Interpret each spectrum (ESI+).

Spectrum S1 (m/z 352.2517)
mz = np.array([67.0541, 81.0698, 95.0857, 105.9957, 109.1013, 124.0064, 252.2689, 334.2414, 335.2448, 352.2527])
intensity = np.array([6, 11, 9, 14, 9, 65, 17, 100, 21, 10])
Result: Likely formula C17H37NO4S ([M+H]+, ion C17H38NO4S+). Class: Organic sulfonic acids and derivatives. (p = 0.98). It comes off at 14.7 min.
Ranked candidates for C17H37NO4S [M+H]+: Capnine, CC(C)CCCCCCCCCCCC(O)C(N)CS(=O)(=O)O: 30%; CCCCCCCCCCCCCCC(O)C(N)CS(=O)(=O)O (in silico): 8%; none of these: 62%
Assigned peaks: 67.0541 C5H7+; 81.0698 C6H9+; 95.0857 C7H11+; 105.9957 C2H4NO2S+; 109.1013 C8H13+; 124.0064 C2H6NO3S+; 252.2689 C17H34N+ (loss of H4O4S); 334.2414 C17H36NO3S+ (loss of H2O); 352.2527 C17H38NO4S+ (precursor)

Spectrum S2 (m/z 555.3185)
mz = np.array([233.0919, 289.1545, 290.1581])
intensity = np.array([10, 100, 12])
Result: Ion formula C24H54NaO8P2+; adduct and structure open. Class: Organic phosphoric acids and derivatives. (p = 0.98). It comes off at 15.1 min.
Assigned peaks: 233.0919 C8H19NaO4P+; 289.1545 C12H27NaO4P+

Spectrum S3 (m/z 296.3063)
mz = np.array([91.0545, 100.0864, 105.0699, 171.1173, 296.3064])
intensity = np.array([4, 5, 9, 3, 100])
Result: Ion formula C18H38N3+; adduct and structure open. (p = 0.91). It comes off at 15.9 min.
Ranked candidates for C18H37N3 [M+H]+: 1-methyl-3-tetradecylimidazolidin-2-imine, CCCCCCCCCCCCCCN1CCN(C)C1=N: 11%; none of these: 89%
Assigned peaks: 91.0545 C7H7+; 100.0864 C4H10N3+; 105.0699 C8H9+; 296.3064 C18H38N3+ (precursor)

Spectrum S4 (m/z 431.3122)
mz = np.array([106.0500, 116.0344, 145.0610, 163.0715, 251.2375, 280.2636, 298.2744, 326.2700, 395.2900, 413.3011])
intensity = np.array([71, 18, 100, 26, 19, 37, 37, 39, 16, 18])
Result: Likely formula C22H42N2O6 ([M+H]+, ion C22H43N2O6+). Class: Carboxylic acids and derivatives. (p = 0.97). It comes off at 15.9 min.
Ranked candidates for C22H42N2O6 [M+H]+: N-3-hydroxy-13-methyl-hexadecanoyl glycyl-serine, CC(C)CCCCCCCCCCCC(O)CC(=O)NCC(=O)NC(CO)C(=O)O: 30%; CCCCCCCCCCCCCCC(O)CC(=O)NCC(=O)NC(CO)C(=O)O (in silico): 3%; CCCC(C)CCCCCCCCCC(O)CC(=O)NCC(=O)NC(CO)C(=O)O: 3%; none of these: 64%
Assigned peaks: 106.0500 C3H8NO3+; 116.0344 C4H6NO3+; 145.0610 C5H9N2O3+; 163.0715 C5H11N2O4+; 251.2375 C17H31O+; 280.2636 C18H34NO+; 298.2744 C18H36NO2+; 326.2700 C19H36NO3+; 395.2900 C22H39N2O4+ (loss of 2 H2O); 413.3011 C22H41N2O5+ (loss of H2O)

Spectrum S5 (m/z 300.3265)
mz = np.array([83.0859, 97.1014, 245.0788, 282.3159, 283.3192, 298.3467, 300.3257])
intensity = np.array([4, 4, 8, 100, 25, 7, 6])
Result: Likely formula C19H41NO ([M+H]+, ion C19H42NO+). (p = 0.98). It comes off at 16.2 min.
Ranked candidates for C19H41NO [M+H]+: 1-aminononadecan-2-ol, CCCCCCCCCCCCCCCCCC(O)CN: 12%; none of these: 88%
Assigned peaks: 282.3159 C19H40N+ (loss of H2O); 300.3257 C19H42NO+ (precursor)

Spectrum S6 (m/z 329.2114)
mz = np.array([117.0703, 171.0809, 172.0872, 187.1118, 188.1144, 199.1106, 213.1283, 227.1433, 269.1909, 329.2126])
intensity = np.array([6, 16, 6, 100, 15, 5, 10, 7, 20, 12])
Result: Ion formula C21H29O3+; adduct and structure open. Class: Prenol lipids. (p = 1.00). It comes off at 16.8 min.
Assigned peaks: 117.0703 C9H9+; 171.0809 C12H11O+; 187.1118 C13H15O+; 213.1283 C15H17O+; 227.1433 C16H19O+; 269.1909 C19H25O+ (loss of C2H4O2); 329.2126 C21H29O3+ (precursor)

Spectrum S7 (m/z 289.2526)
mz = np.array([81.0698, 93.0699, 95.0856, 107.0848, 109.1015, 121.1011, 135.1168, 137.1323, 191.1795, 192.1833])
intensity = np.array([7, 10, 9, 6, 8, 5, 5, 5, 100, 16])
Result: Ion formula C20H33O+; adduct and structure open. (p = 1.00). It comes off at 17.3 min.
Assigned peaks: 81.0698 C6H9+; 93.0699 C7H9+; 95.0856 C7H11+; 107.0848 C8H11+; 109.1015 C8H13+; 121.1011 C9H13+; 135.1168 C10H15+; 137.1323 C10H17+; 191.1795 C14H23+ (loss of C6H10O)

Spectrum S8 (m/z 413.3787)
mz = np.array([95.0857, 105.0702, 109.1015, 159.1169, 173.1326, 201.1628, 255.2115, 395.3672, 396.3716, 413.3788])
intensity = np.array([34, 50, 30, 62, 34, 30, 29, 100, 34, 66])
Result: Ion formula C29H49O+; adduct and structure open. Class: Steroids and steroid derivatives. (p = 1.00). It comes off at 18.6 min.
Assigned peaks: 95.0857 C7H11+; 105.0702 C8H9+; 109.1015 C8H13+; 159.1169 C12H15+; 173.1326 C13H17+; 255.2115 C19H27+; 395.3672 C29H47+ (loss of H2O); 413.3788 C29H49O+ (precursor)

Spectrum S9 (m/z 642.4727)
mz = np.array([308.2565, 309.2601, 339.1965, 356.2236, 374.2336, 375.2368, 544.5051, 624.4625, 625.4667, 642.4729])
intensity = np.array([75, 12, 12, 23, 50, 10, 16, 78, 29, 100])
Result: Likely formula C34H69NO6S ([M+Na]+, ion C34H69NNaO6S+). Class: Fatty Acyls. This ion alone may not settle the call. (p = 0.90). It comes off at 19.0 min.
Assigned peaks: 308.2565 C17H35NNaO2+; 356.2236 C17H35NNaO3S+; 374.2336 C17H37NNaO4S+; 544.5051 C34H67NNaO2+ (loss of H2O4S); 624.4625 C34H67NNaO5S+ (loss of H2O); 642.4729 C34H69NNaO6S+ (precursor)

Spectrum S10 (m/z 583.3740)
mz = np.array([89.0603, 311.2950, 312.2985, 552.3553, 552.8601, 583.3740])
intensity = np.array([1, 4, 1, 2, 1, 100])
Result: Unknown. It comes off at 21.4 min.

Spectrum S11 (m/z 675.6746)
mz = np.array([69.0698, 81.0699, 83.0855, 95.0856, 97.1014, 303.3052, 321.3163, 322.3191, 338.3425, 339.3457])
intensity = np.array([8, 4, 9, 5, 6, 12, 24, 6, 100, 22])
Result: Ion formula C44H87N2O2+; adduct and structure open. Class: Fatty Acyls. (p = 0.99). It comes off at 21.7 min.
Assigned peaks: 69.0698 C5H9+; 81.0699 C6H9+; 83.0855 C6H11+; 95.0856 C7H11+; 97.1014 C7H13+; 303.3052 C22H39+; 321.3163 C22H41O+; 338.3425 C22H44NO+

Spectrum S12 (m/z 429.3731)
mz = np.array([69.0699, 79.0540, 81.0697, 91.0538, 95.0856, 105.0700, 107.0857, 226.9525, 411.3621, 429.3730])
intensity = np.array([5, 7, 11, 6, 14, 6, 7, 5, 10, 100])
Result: Ion formula C29H49O2+; adduct and structure open. Class: Steroids and steroid derivatives. (p = 0.99). It comes off at 21.9 min.
Assigned peaks: 69.0699 C5H9+; 79.0540 C6H7+; 81.0697 C6H9+; 91.0538 C7H7+; 95.0856 C7H11+; 105.0700 C8H9+; 107.0857 C8H11+; 411.3621 C29H47O+ (loss of H2O); 429.3730 C29H49O2+ (precursor)

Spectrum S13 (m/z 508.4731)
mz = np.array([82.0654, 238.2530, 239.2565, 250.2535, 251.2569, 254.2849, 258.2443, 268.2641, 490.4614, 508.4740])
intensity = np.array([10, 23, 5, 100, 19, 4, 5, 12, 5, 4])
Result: C32H62NO3+ fits the precursor and fragments; [M+H]+ of C32H61NO3. Structure not assigned. It comes off at 22.5 min.
Assigned peaks: 82.0654 C5H8N+; 238.2530 C16H32N+; 250.2535 C17H32N+; 254.2849 C17H36N+; 268.2641 C17H34NO+; 490.4614 C32H60NO2+ (loss of H2O); 508.4740 C32H62NO3+ (precursor)

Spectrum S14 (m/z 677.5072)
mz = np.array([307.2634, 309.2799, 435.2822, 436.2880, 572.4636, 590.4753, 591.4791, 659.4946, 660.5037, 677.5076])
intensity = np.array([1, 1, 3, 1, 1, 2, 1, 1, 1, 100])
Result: Likely formula C37H70N2O7 ([M+Na]+, ion C37H70N2NaO7+). Class: Carboxylic acids and derivatives. (p = 0.96). It comes off at 23.5 min.
Ranked candidates for C37H70N2O7 [M+Na]+: CC(C)CCCCCCCCCCCC(=O)OC(CCCCCCCCCCCC(C)C)CC(=O)NCC(=O)NC(CO)C(=O)O: 48%; NAGlySer 15:0/17:0, CCCCCCCCCCCCCCC(=O)OC(CCCCCCCC)CCCCCCCC(=O)NCC(=O)NC(CO)C(=O)O: 7%; CCCC(C)CCCCCCCCCC(CC(=O)NCC(=O)NC(CO)C(=O)O)OC(=O)CCCCCCCCCCCC(C)C: 5%; none of these: 40%
Assigned peaks: 307.2634 C20H35O2+; 309.2799 C20H37O2+; 435.2822 C22H40N2NaO5+; 572.4636 C34H63NNaO4+; 590.4753 C34H65NNaO5+ (loss of C3H5NO2); 660.5037 C37H69N2NaO6+•; 677.5076 C37H70N2NaO7+ (precursor)

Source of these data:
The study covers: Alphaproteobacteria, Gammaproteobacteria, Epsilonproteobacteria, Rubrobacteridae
Acquired on: maXis
Sample: extract: acetone extract of biomass; method: C18 reversed phase, positive ESI, maXis QToF; material: bacterial cells
Data set: A metabolomics toolbox to assess and compare the metabolic potential of unexplored recalcitrant bacteria
Tags: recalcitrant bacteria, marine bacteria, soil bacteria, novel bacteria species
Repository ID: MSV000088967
